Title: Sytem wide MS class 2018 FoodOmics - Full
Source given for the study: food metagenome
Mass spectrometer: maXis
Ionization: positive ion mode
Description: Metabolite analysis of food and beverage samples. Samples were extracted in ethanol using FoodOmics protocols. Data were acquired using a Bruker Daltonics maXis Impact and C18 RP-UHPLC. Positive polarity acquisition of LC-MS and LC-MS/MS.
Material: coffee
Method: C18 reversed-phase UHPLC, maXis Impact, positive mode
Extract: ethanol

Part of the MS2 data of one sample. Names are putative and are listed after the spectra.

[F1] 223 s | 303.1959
	98.9746(36)
	105.0695(42) "C8H9+"
	107.0855(19) "C8H11+"
	119.0852(61) "C9H11+"
	131.0844(78) "C10H11+"
	143.0846(28) "C11H11+"
	145.1000(38) "C11H13+"
	155.0847(32) "C12H11+"
	157.1011(45) "C12H13+"
	158.9963(32)
	159.1156(25) "C12H15+"
	169.1022(38)
	183.1165(40) "C14H15+"
	197.1317(23) "C15H17+"
	211.1476(100) "C16H19+"
	229.1217(30) "C15H17O2+"
	239.1794(35) "C18H23+"
	285.1850(53) "C19H25O2+"
[F2] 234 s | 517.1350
	117.0330(4)
	135.0420(10)
	145.0288(10) "C9H5O2+"
	163.0385(100) "C9H7O3+"
	164.0417(12)
[F3] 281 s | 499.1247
	95.0487(3) "C6H7O+"
	117.0337(3) "C8H5O+"
	135.0431(14) "C8H7O2+ from *C=Cc1ccc(O)c(O)c1"
	145.0270(12) "C9H5O2+"
	146.0307(3)
	163.0387(100) "C9H7O3+ caffeoyl acylium"
	164.0412(18)
	319.0801(30) "C16H15O7+"
	320.0883(4)
[F4] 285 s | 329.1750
	123.0435(12) "C7H7O2+"
	131.0862(14)
	137.0599(29) "C8H9O2+"
	147.0788(9)
	161.0580(13)
	195.0791(8) "C14H11O+"
	233.0963(14) "C17H13O+"
	235.1121(15) "C17H15O+"
	237.0928(8)
	237.1277(15) "C17H17O+"
	249.1295(9)
	251.1063(8) "C17H15O2+"
	253.1217(8) "C17H17O2+"
	265.1156(9)
	267.1378(9) "C18H19O2+"
	275.1442(12)
	293.1527(19) "C20H21O2+"
	329.1745(100) "precursor"
[F5] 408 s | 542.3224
	86.0956(4)
	104.1067(17) "C5H14NO+"
	146.9810(13) "C2H5NaO4P+"
	337.2749(12)
	338.2841(4) "C24H36N+"
	483.2483(100) "C23H41NaO7P+"
	484.2527(24)
	485.2505(6)
	542.3255(15) "precursor"

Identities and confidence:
F1 (303.1959): The ion is C19H27O3+.
F2 (517.1350): Isochlorogenic acid A, O=C(C=Cc1ccc(O)c(O)c1)OC1CC(O)(C(=O)O)CC(OC(=O)C=Cc2ccc(O)c(O)c2)C1O or a close isomer (C25H24O12, [M+H]+).
Chance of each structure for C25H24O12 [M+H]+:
Isochlorogenic acid A, O=C(C=Cc1ccc(O)c(O)c1)OC1CC(O)(C(=O)O)CC(OC(=O)C=Cc2ccc(O)c(O)c2)C1O (0.42)
3,4-di-O-caffeoylquinic acid, O=C(C=Cc1ccc(O)c(O)c1)OC1CC(O)(C(=O)O)CC(O)C1OC(=O)C=Cc1ccc(O)c(O)c1 (0.17)
Cynarin, O=C(C=Cc1ccc(O)c(O)c1)OC1CC(OC(=O)C=Cc2ccc(O)c(O)c2)(C(=O)O)CC(O)C1O (0.13)
1,4-Dicaffeoylquinic acid, O=C(C=Cc1ccc(O)c(O)c1)OC1C(O)CC(OC(=O)C=Cc2ccc(O)c(O)c2)(C(=O)O)CC1O (0.06)
not listed (0.22)
F3 (499.1247): Level 2: Isochlorogenic acid A | C25H24O12 | [M+H-H2O]+ | O=C(C=Cc1ccc(O)c(O)c1)OC1CC(O)(C(=O)O)CC(OC(=O)C=Cc2ccc(O)c(O)c2)C1O
F4 (329.1750): The ion is C20H25O4+. Confidence 1.00.
F5 (542.3224): Likely formula C26H50NO7P ([M+Na]+, ion C26H50NNaO7P+).
